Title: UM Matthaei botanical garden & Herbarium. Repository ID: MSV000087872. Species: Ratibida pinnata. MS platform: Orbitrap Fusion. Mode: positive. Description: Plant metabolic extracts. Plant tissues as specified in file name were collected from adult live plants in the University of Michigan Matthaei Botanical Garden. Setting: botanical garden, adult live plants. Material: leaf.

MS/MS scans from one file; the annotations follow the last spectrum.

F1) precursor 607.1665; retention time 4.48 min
571.1465   13 C28H27O13+ (loss of 2 H2O), 553.1359   37 C28H25O12+ (loss of 3 H2O), 541.1375   13, 535.1254   12 C28H23O11+ (loss of H8O4), 523.1241   29 C27H23O11+ (loss of CH8O4), 475.1035   13 C26H19O9+, 469.1133   100 C24H21O10+, 463.1028   11 C25H19O9+, 451.1027   92, 433.0917   50, 421.0920   55, 409.0912   14 C22H17O8+, 403.0804   10, 397.0930   13 C21H17O8+, 391.0811   47, 379.0815   25 C21H15O7+, 367.0813   38 C20H15O7+, 353.1386   13 C21H21O5+, 352.1300   11 C21H20O5+•, 349.0711   14 C20H13O6+, 341.1388   23 C20H21O5+, 340.1302   12 C20H20O5+•, 337.0712   13 C19H13O6+, 326.1137   14, 321.1109   14, 187.0751   12 C12H11O2+, 175.0755   21 C11H11O2+, 167.0704   36 C9H11O3+
F2) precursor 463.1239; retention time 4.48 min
463.1237   100 precursor, 445.1129   5 C22H21O10+ (loss of H2O), 427.1026   17 C22H19O9+ (loss of 2 H2O), 409.0920   21 C22H17O8+ (loss of 3 H2O), 397.0908   2 C21H17O8+ (loss of CH6O3), 391.0814   10 C22H15O7+ (loss of H8O4), 379.0812   7 C21H15O7+ (loss of CH8O4), 367.0811   4 C20H15O7+ (loss of C2H8O4), 363.0867   1 C21H15O6+, 361.0704   1, 353.1026   1, 349.0707   9 C20H13O6+, 343.0812   4 C18H15O7+, 339.0857   1, 335.0915   2 C20H15O5+, 325.0706   12 C18H13O6+, 317.0660   2 C16H13O7+, 313.0708   6 C17H13O6+, 295.0603   24 C17H11O5+
F3) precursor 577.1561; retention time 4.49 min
559.1451   22 C27H27O13+ (loss of H2O), 541.1346   31 C27H25O12+ (loss of 2 H2O), 523.1242   24 C27H23O11+ (loss of 3 H2O), 505.1126   12 C27H21O10+ (loss of H8O4), 495.1277   8, 481.1129   6 C25H21O10+ (loss of C2H8O4), 475.1026   6, 463.1032   8 C25H19O9+, 457.1131   23 C23H21O10+, 445.0922   9 C25H17O8+, 439.1026   100 C23H19O9+, 427.1028   23 C22H19O9+, 421.0919   62, 409.0923   23 C22H17O8+, 403.0811   15, 395.0770   6, 393.0970   19, 391.0812   20, 379.0811   19 C21H15O7+, 375.0864   7, 361.0710   6, 353.0657   8, 349.0708   21 C20H13O6+, 337.0710   21 C19H13O6+, 325.0707   43 C18H13O6+, 313.0707   6, 307.0601   20 C18H11O5+, 295.0603   19 C17H11O5+
F4) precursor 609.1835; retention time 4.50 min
559.1465   8 C27H27O13+ (loss of CH6O2), 541.1358   12 C27H25O12+ (loss of CH8O3), 523.1241   8 C27H23O11+ (loss of CH10O4), 505.1133   4 C27H21O10+, 471.1288   4, 463.1243   12 C22H23O11+, 457.1123   10 C23H21O10+, 455.1006   4, 439.1027   24, 427.1011   10, 421.0915   15, 409.0918   8, 393.0975   6, 391.0835   6, 379.0820   7, 355.0811   5 C19H15O7+, 353.0646   11 C19H13O7+, 349.0709   5, 342.1392   5, 337.0717   9 C19H13O6+, 325.0713   13 C18H13O6+, 317.0657   100 C16H13O7+, 301.0709   26 C16H13O6+, 295.0596   6 C17H11O5+, 175.0757   4 C11H11O2+, 167.0704   6 C9H11O3+, 85.0289   4 C4H5O2+, 75.0447   18 C3H7O2+
F5) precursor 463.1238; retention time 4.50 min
463.1234   24 precursor, 445.1131   19 C22H21O10+ (loss of H2O), 427.1024   68 C22H19O9+ (loss of 2 H2O), 409.0918   81 C22H17O8+ (loss of 3 H2O), 397.0921   4, 391.0811   42 C22H15O7+ (loss of H8O4), 379.0812   29 C21H15O7+ (loss of CH8O4), 367.0810   9 C20H15O7+ (loss of C2H8O4), 363.0865   4 C21H15O6+, 361.0699   4, 349.0706   42 C20H13O6+, 343.0811   11 C18H15O7+, 335.0912   8 C20H15O5+, 325.0706   48 C18H13O6+, 317.0651   3, 313.0707   11 C17H13O6+, 295.0601   100 C17H11O5+
F6) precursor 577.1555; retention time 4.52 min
559.1451   21 C27H27O13+ (loss of H2O), 541.1343   39 C27H25O12+ (loss of 2 H2O), 523.1242   28 C27H23O11+ (loss of 3 H2O), 505.1158   16, 495.1290   7, 493.1143   6 C26H21O10+ (loss of CH8O4), 481.1132   14 C25H21O10+ (loss of C2H8O4), 463.1031   13 C25H19O9+, 457.1133   29 C23H21O10+, 445.0926   7 C25H17O8+, 439.1024   100 C23H19O9+, 427.1029   27 C22H19O9+, 421.0920   61, 409.0916   40 C22H17O8+, 403.0811   16, 393.0980   21, 391.0807   25, 379.0819   21 C21H15O7+, 377.0646   6, 361.0704   9, 355.0789   7, 353.0661   9, 349.0705   23 C20H13O6+, 337.0709   24 C19H13O6+, 336.0636   6, 325.0705   39 C18H13O6+, 307.0605   24 C18H11O5+, 295.0602   20 C17H11O5+
F7) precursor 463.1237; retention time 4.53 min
463.1235   61 precursor, 445.1130   20 C22H21O10+ (loss of H2O), 427.1024   70 C22H19O9+ (loss of 2 H2O), 409.0920   85 C22H17O8+ (loss of 3 H2O), 397.0913   8 C21H17O8+ (loss of CH6O3), 391.1321   2, 391.0814   41 C22H15O7+ (loss of H8O4), 379.0811   29 C21H15O7+ (loss of CH8O4), 367.0813   16 C20H15O7+ (loss of C2H8O4), 363.0851   6, 361.0694   3, 353.1014   3, 349.0707   41 C20H13O6+, 343.0814   19 C18H15O7+, 335.0927   8 C20H15O5+, 325.0709   48 C18H13O6+, 313.0706   23 C17H13O6+, 301.1547   9, 301.0706   3, 295.0602   100 C17H11O5+, 287.0554   2, 283.1444   4, 273.1597   5, 164.0710   6, 150.0914   3, 136.0755   2
F8) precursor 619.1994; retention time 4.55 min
619.2002   100 precursor, 409.1112   33 C17H22NaO10+, 393.1165   9 C17H22NaO9+, 333.1444   2, 319.0795   4 C14H16NaO7+, 305.0636   4 C13H14NaO7+, 249.0732   12 C11H14NaO5+, 247.0578   4 C11H12NaO5+, 232.0708   28 C11H13NaO4+•, 231.0628   16 C11H12NaO4+, 218.0546   2, 217.0472   2, 202.0450   2, 201.0371   66 C6H10NaO6+, 185.0422   23 C6H10NaO5+, 184.0343   3, 177.0546   11 C10H9O3+, 157.0470   2, 144.0029   2, 126.0291   2, 113.0213   11 C3H6NaO3+, 112.0134   4, 111.0056   2, 96.0185   3, 95.0111   5 C3H4NaO2+, 84.0182   2, 83.0109   4 C2H4NaO2+, 82.0397   2
F9) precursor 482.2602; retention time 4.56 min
295.1027   3, 153.1275   100 C10H17O+, 145.0494   3, 135.1169   9 C10H15+, 133.0497   24 C5H9O4+, 115.0393   23 C5H7O3+, 97.0289   7 C5H5O2+, 93.0702   2, 87.0446   6 C4H7O2+, 85.0290   3, 81.0704   2, 71.0498   3, 69.0342   2
F10) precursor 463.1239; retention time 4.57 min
463.1232   100 precursor, 445.1132   59 C22H21O10+ (loss of H2O), 427.1026   55 C22H19O9+ (loss of 2 H2O), 409.0923   18 C22H17O8+ (loss of 3 H2O), 397.0919   22 C21H17O8+ (loss of CH6O3), 391.0817   2, 385.0907   2, 381.0970   8 C21H17O7+ (loss of CH6O4), 379.0809   2, 373.0919   11 C19H17O8+ (loss of C3H6O3), 367.0814   19 C20H15O7+ (loss of C2H8O4), 355.0820   2, 353.1020   5 C20H17O6+, 349.0697   2, 343.0814   73 C18H15O7+, 341.0653   2, 325.0707   8 C18H13O6+, 313.0706   23 C17H13O6+, 295.0602   5 C17H11O5+, 287.0552   2, 217.0492   2
F11) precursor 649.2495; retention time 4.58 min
439.1745   4, 335.1274   3, 325.1436   10 C20H21O4+, 323.1278   60 C20H19O4+, 311.1279   31 C19H19O4+, 295.1328   5 C19H19O3+, 292.1096   8, 291.1017   24 C19H15O3+, 279.1014   11 C18H15O3+, 263.1071   5 C18H15O2+, 259.0753   4 C18H11O2+, 251.1064   3, 217.0869   4, 201.0907   4, 199.0755   21 C13H11O2+, 187.0754   6 C12H11O2+, 175.0755   84 C11H11O2+, 163.0754   28 C10H11O2+, 161.0598   18 C10H9O2+, 151.0758   3, 137.0598   100 C8H9O2+, 131.0493   4, 129.0548   20 C6H9O3+, 85.0290   65 C4H5O2+, 83.0497   3, 75.0447   3, 71.0499   44 C4H7O+, 57.0343   5 C3H5O+
F12) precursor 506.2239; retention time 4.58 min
506.2303   4, 325.1098   3, 308.2659   3, 291.7657   2, 165.0911   97 C10H13O2+, 163.0601   21 C6H11O5+, 145.0497   98 C6H9O4+, 140.9046   2, 137.0601   10 C8H9O2+, 133.0653   5 C9H9O+, 127.0392   43 C6H7O3+, 123.1171   3, 109.0289   8 C6H5O2+, 99.0447   4 C5H7O2+, 97.0290   18 C5H5O2+, 91.0396   9 C3H7O3+, 85.0290   100 C4H5O2+, 69.0342   7 C4H5O+, 61.0293   4 C2H5O2+, 55.0188   2 C3H3O+
F13) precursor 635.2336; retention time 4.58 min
325.1429   9 C20H21O4+, 323.1278   46 C20H19O4+, 311.1278   48 C19H19O4+, 295.1334   5 C19H19O3+, 292.1099   8, 291.1015   24 C19H15O3+, 279.1021   14 C18H15O3+, 263.1066   3, 259.0758   3, 251.1066   7 C17H15O2+, 217.0863   3, 201.0909   3, 199.0755   19 C13H11O2+, 187.0758   9 C12H11O2+, 175.0755   71 C11H11O2+, 163.0755   20 C10H11O2+, 161.0598   17 C10H9O2+, 145.0498   3, 137.0598   100 C8H9O2+, 133.0495   14 C5H9O4+, 127.0390   3, 115.0393   28 C5H7O3+, 99.0445   2, 97.0289   23 C5H5O2+, 87.0446   20 C4H7O2+, 85.0290   16 C4H5O2+, 69.0342   16 C4H5O+, 57.0344   4
F14) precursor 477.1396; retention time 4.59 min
459.1287   8 C23H23O10+ (loss of H2O), 441.1181   30 C23H21O9+ (loss of 2 H2O), 423.1074   28 C23H19O8+ (loss of 3 H2O), 411.1076   18 C22H19O8+ (loss of CH6O3), 405.0970   15 C23H17O7+ (loss of H8O4), 395.1125   5 C22H19O7+ (loss of CH6O4), 393.0967   7 C22H17O7+ (loss of CH8O4), 381.0969   50 C21H17O7+ (loss of C2H8O4), 367.1179   13 C21H19O6+, 357.0968   44 C19H17O7+, 353.1021   6 C20H17O6+, 327.0862   100 C18H15O6+, 315.0863   2
F15) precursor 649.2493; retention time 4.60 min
649.2432   6 precursor, 439.1779   3, 365.1395   4, 341.1401   5, 335.1269   4, 325.1440   10 C20H21O4+, 323.1277   65 C20H19O4+, 311.1279   31 C19H19O4+, 295.1347   5, 292.1107   7, 291.1013   20 C19H15O3+, 279.1025   9 C18H15O3+, 263.1074   7 C18H15O2+, 259.0758   5 C18H11O2+, 201.0908   4, 199.0756   22 C13H11O2+, 187.0757   8 C12H11O2+, 175.0754   96 C11H11O2+, 163.0753   35 C10H11O2+, 161.0596   15 C10H9O2+, 147.0656   4, 137.0597   100 C8H9O2+, 131.0492   4 C9H7O+, 129.0547   24 C6H9O3+, 85.0290   68 C4H5O2+, 75.0449   4, 71.0498   49 C4H7O+, 57.0345   4 C3H5O+
F16) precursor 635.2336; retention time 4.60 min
353.1386   3, 325.1435   8 C20H21O4+, 323.1280   40 C20H19O4+, 323.0914   2, 311.1279   44 C19H19O4+, 295.1330   5 C19H19O3+, 292.1089   7, 291.1012   21 C19H15O3+, 279.1021   16 C18H15O3+, 263.1065   6 C18H15O2+, 259.0750   4, 251.1062   6 C17H15O2+, 201.0911   3, 199.0757   17 C13H11O2+, 187.0758   10 C12H11O2+, 179.0699   2, 175.0755   66 C11H11O2+, 163.0754   18 C10H11O2+, 161.0598   18 C10H9O2+, 137.0599   100 C8H9O2+, 133.0496   16 C5H9O4+, 127.0389   2, 115.0393   26 C5H7O3+, 97.0289   24 C5H5O2+, 87.0446   22 C4H7O2+, 85.0291   16 C4H5O2+, 69.0343   17 C4H5O+, 57.0344   5 C3H5O+
F17) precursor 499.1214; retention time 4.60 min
499.1217   100 precursor, 481.1110   53 C23H22NaO10+ (loss of H2O), 463.0996   11, 439.1039   2, 409.0897   21 C20H18NaO8+ (loss of C3H6O3), 379.0783   8 C19H16NaO7+, 349.0678   8 C18H14NaO6+, 309.7567   1, 287.0769   2, 165.1038   1, 163.0387   6 C9H7O3+, 137.0599   2 C8H9O2+
F18) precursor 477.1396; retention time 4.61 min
459.1288   8 C23H23O10+ (loss of H2O), 441.1180   31 C23H21O9+ (loss of 2 H2O), 423.1072   26 C23H19O8+ (loss of 3 H2O), 411.1077   18 C22H19O8+ (loss of CH6O3), 405.0971   13 C23H17O7+ (loss of H8O4), 395.1130   6 C22H19O7+ (loss of CH6O4), 393.0975   7 C22H17O7+ (loss of CH8O4), 381.0970   50 C21H17O7+ (loss of C2H8O4), 367.1179   15 C21H19O6+, 357.0970   44 C19H17O7+, 353.1026   5 C20H17O6+, 327.0863   100 C18H15O6+, 315.0864   2
F19) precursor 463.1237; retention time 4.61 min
463.1238   100 precursor, 445.1133   38 C22H21O10+ (loss of H2O), 427.1026   36 C22H19O9+ (loss of 2 H2O), 409.0919   18 C22H17O8+ (loss of 3 H2O), 397.0909   15 C21H17O8+ (loss of CH6O3), 391.0814   4 C22H15O7+ (loss of H8O4), 381.0980   5 C21H17O7+ (loss of CH6O4), 379.0815   3 C21H15O7+ (loss of CH8O4), 373.0917   6 C19H17O8+ (loss of C3H6O3), 367.0815   14 C20H15O7+ (loss of C2H8O4), 355.0811   1, 353.1021   5 C20H17O6+, 349.0703   4 C20H13O6+, 343.0814   49 C18H15O7+, 341.0663   2, 325.0706   6 C18H13O6+, 313.0705   22 C17H13O6+, 301.0713   7 C16H13O6+, 295.0613   7 C17H11O5+, 287.0554   8 C15H11O6+, 283.0598   11 C16H11O5+, 261.0396   2, 217.0497   2, 182.1648   1, 167.0703   2, 145.1013   1
F20) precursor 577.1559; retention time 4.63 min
559.1423   29, 541.1352   55 C27H25O12+ (loss of 2 H2O), 523.1243   24 C27H23O11+ (loss of 3 H2O), 511.1238   21 C26H23O11+ (loss of CH6O3), 505.1126   38 C27H21O10+ (loss of H8O4), 493.1146   21 C26H21O10+ (loss of CH8O4), 487.1023   12 C27H19O9+ (loss of H10O5), 481.1116   72 C25H21O10+ (loss of C2H8O4), 475.1010   15, 463.1014   38 C25H19O9+, 457.1108   65, 439.1025   60 C23H19O9+, 427.1011   43, 421.0912   40, 419.0750   11, 409.0924   100 C22H17O8+, 403.0809   27, 391.0808   48, 379.0797   28, 377.0647   12, 363.0865   13 C21H15O6+, 353.0676   13, 349.0702   14 C20H13O6+, 337.0699   41 C19H13O6+, 325.0711   34 C18H13O6+, 307.0609   37 C18H11O5+, 295.0605   21 C17H11O5+, 167.0699   12 C9H11O3+
F21) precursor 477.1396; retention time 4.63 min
459.1289   7 C23H23O10+ (loss of H2O), 441.1187   27 C23H21O9+ (loss of 2 H2O), 423.1078   30 C23H19O8+ (loss of 3 H2O), 411.1075   19 C22H19O8+ (loss of CH6O3), 405.0976   13 C23H17O7+ (loss of H8O4), 395.1135   6 C22H19O7+ (loss of CH6O4), 393.0963   7 C22H17O7+ (loss of CH8O4), 381.0972   49 C21H17O7+ (loss of C2H8O4), 367.1177   12 C21H19O6+, 357.0968   42 C19H17O7+, 353.1020   6 C20H17O6+, 327.0864   100 C18H15O6+, 315.0865   2
F22) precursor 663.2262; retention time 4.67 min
663.2260   100 precursor, 483.1635   5 C24H28NaO9+, 453.1392   2, 395.1311   5 C17H24NaO9+, 369.1293   2, 353.1070   1, 328.0865   2, 275.0891   3 C13H16NaO5+, 274.0814   6, 250.0801   1, 233.0783   17 C11H14NaO4+, 232.0707   59 C11H13NaO4+•, 231.0617   3, 215.0681   25 C11H12NaO3+, 209.0802   3 C11H13O4+, 203.0529   2, 201.0372   25 C6H10NaO6+, 193.0860   5 C11H13O3+, 185.0569   2, 185.0420   8 C6H10NaO5+, 184.0491   1, 177.0544   2, 161.0599   2, 113.0213   4 C3H6NaO3+, 112.0135   2, 95.0109   3 C3H4NaO2+, 83.0107   2, 82.9161   2

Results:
F1 (607.1665): Likely formula C28H30O15 ([M+H]+, ion C28H31O15+). Class: Flavonoids.
F2 (463.1239): The ion is C22H23O11+.
F3 (577.1561): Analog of 5,7-dihydroxy-3-(4-hydroxyphenyl)-6,8-bis[3,4,5-trihydroxy-6-(hydroxymethyl)oxan-2-yl]chromen-4-one (O=c1c(-c2ccc(O)cc2)coc2c(C3OC(CO)C(O)C(O)C3O)c(O)c(C3OC(CO)C(O)C(O)C3O)c(O)c12); mass difference -18.0106, -H2O. That gives C27H29O14+. The link is tentative.
F4 (609.1835): Likely formula C28H32O15 ([M+H]+, ion C28H33O15+).
F5 (463.1238): The ion is C22H23O11+.
F6 (577.1555): Level 3: related to the [M+H]+ ion of 5,7-dihydroxy-3-(4-hydroxyphenyl)-6,8-bis[3,4,5-trihydroxy-6-(hydroxymethyl)oxan-2-yl]chromen-4-one, O=c1c(-c2ccc(O)cc2)coc2c(C3OC(CO)C(O)C(O)C3O)c(O)c(C3OC(CO)C(O)C(O)C3O)c(O)c12, with -H2O (-18.0106 Da). That gives C27H29O14+. The formula is firmer than the structure.
F7 (463.1237): The ion is C22H23O11+.
F8 (619.1994): Likely formula C28H36O14 ([M+Na]+, ion C28H36NaO14+).
F9 (482.2602): Likely formula C21H36O11 ([M+NH4]+, ion C21H40NO11+).
Structure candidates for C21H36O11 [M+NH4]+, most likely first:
  C=CC1(C)CCC(C(C)(C)OC2OC(COC3OCC(O)(CO)C3O)C(O)C(O)C2O)O1, p=0.13
  CC1(C)C2CCC(O)(COC3OC(COC4OCC(O)(CO)C4O)C(O)C(O)C3O)C1C2, p=0.04
  CC1(C)OC2(C)CCC1CC2OC1OC(COC2OCC(O)(CO)C2O)C(O)C(O)C1O, p=0.04
  Linalool oxide D 3-[apiosyl-(1->6)-glucoside], C=CC1(C)CCC(OC2OC(COC3OCC(O)(CO)C3O)C(O)C(O)C2O)C(C)(C)O1, p=0.04
  none of these, p=0.75
F10 (463.1239): The ion is C22H23O11+. Class: Flavonoids.
F11 (649.2495): The ion is C32H41O14+.
F12 (506.2239): Level 3: related to the [M+NH4]+ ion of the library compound, C=CCc1ccc(OC2OC(COC3OC(CO)C(O)C(O)C3O)C(O)C(O)C2O)c(O)c1, with +CH2 (+14.0157 Da). Likely C22H32O12, observed as [M+NH4]+. Likely change: one more CH2 (methylated form or homolog). The formula is firmer than the structure.
F13 (635.2336): The ion is C31H39O14+.
F14 (477.1396): The ion is C23H25O11+.
F15 (649.2493): The ion is C32H41O14+.
F16 (635.2336): The ion is C31H39O14+.
F17 (499.1214): Likely formula C23H24O11 ([M+Na]+, ion C23H24NaO11+).
F18 (477.1396): The ion is C23H25O11+. Class: Flavonoids.
F19 (463.1237): The ion is C22H23O11+.
F20 (577.1559): The ion is C27H29O14+.
Structure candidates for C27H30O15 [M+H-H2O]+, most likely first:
  Vicenin 2, O=c1cc(-c2ccc(O)cc2)oc2c(C3OC(CO)C(O)C(O)C3O)c(O)c(C3OC(CO)C(O)C(O)C3O)c(O)c12, p=0.20
  O=c1c(-c2ccc(O)cc2)coc2c(C3OC(CO)C(O)C(O)C3O)c(O)c(C3OC(CO)C(O)C(O)C3O)c(O)c12, p=0.06
  none of these, p=0.74
F21 (477.1396): The ion is C23H25O11+.
F22 (663.2262): Likely formula C30H40O15 ([M+Na]+, ion C30H40NaO15+).
